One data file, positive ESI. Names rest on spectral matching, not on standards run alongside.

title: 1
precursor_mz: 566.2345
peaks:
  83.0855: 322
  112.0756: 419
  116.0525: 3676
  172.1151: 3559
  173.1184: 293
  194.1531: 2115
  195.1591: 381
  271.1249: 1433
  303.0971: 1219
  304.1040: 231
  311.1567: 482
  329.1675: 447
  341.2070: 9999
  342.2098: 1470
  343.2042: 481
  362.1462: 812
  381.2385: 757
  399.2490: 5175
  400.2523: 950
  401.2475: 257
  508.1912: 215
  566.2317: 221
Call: No annotation. Observed at 682 s.

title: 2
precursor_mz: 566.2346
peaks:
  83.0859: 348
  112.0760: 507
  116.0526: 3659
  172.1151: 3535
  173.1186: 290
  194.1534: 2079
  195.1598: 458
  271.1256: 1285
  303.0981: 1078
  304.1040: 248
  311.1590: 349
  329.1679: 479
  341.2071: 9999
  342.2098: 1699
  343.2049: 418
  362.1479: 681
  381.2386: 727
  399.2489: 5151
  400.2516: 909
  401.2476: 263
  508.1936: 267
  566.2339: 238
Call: Not annotated. Observed at 682 s.

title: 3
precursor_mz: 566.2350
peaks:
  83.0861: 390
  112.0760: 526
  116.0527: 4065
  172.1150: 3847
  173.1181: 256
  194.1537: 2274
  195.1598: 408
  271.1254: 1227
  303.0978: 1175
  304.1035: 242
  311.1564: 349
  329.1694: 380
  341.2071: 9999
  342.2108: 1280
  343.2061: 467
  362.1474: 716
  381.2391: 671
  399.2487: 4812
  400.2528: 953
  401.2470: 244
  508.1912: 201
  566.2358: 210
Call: Not annotated. Observed at 683 s.

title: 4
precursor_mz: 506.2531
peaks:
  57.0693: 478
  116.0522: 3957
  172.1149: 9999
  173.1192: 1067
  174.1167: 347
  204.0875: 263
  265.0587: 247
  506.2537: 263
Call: Unknown. Observed at 689 s.

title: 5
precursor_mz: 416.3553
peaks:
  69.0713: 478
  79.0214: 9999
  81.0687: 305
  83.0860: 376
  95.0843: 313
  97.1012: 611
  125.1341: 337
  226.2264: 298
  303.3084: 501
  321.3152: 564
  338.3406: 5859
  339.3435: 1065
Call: No confident match or formula. Observed at 745 s.

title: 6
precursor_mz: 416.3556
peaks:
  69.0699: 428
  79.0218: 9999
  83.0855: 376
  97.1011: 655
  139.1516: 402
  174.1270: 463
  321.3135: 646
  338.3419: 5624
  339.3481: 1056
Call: Not annotated. Observed at 750 s.

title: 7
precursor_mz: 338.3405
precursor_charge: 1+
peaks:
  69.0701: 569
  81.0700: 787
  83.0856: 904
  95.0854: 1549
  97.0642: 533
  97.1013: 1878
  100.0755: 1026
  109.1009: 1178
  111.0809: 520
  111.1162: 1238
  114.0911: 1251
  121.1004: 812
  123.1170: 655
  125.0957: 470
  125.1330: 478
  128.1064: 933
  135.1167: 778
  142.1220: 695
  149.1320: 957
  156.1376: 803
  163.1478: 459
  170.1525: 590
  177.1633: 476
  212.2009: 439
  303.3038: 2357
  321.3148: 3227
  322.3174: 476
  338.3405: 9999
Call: FA 22:1 amide, C22H43NO, [M+H]+ (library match). Belongs to fatty acid amide. Co-elutes with scan 6, which gives this ion as a fragment: possibly formed in the source. Observed at 750 s.
Peak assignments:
- m/z 338.3405 C22H44NO+ (precursor)
- m/z 321.3148 C22H41O+ (loss of NH3)
- m/z 303.3038 C22H39+ (loss of H2O + NH3)
- m/z 212.2009 C13H26NO+ (loss of C9H18)
- m/z 177.1633 C13H21+ (loss of C9H23NO)
- m/z 170.1525 C10H20NO+ (loss of C12H24)
- m/z 163.1478 C12H19+ (loss of C10H25NO)
- m/z 156.1376 C9H18NO+ (loss of C13H26)
- m/z 149.1320 C11H17+ (loss of C11H27NO)
- m/z 142.1220 C8H16NO+ (loss of C14H28)
- m/z 135.1167 C10H15+
- m/z 128.1064 C7H14NO+
- m/z 125.1330 C9H17+
- m/z 125.0957 C8H13O+
- m/z 123.1170 C9H15+
- m/z 121.1004 C9H13+
- m/z 114.0911 C6H12NO+
- m/z 111.1162 C8H15+
- m/z 111.0809 C7H11O+
- m/z 109.1009 C8H13+
- m/z 100.0755 C5H10NO+
- m/z 97.1013 C7H13+
- m/z 97.0642 C6H9O+
- m/z 95.0854 C7H11+
- m/z 83.0856 C6H11+
- m/z 81.0700 C6H9+

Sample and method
Acquired on: ESI-qQTOF Impact II
Run type: medium control
Medium: A1 medium
Method: positive mode UPLC-MS/MS
Extract: ethyl acetate crude extract
Project: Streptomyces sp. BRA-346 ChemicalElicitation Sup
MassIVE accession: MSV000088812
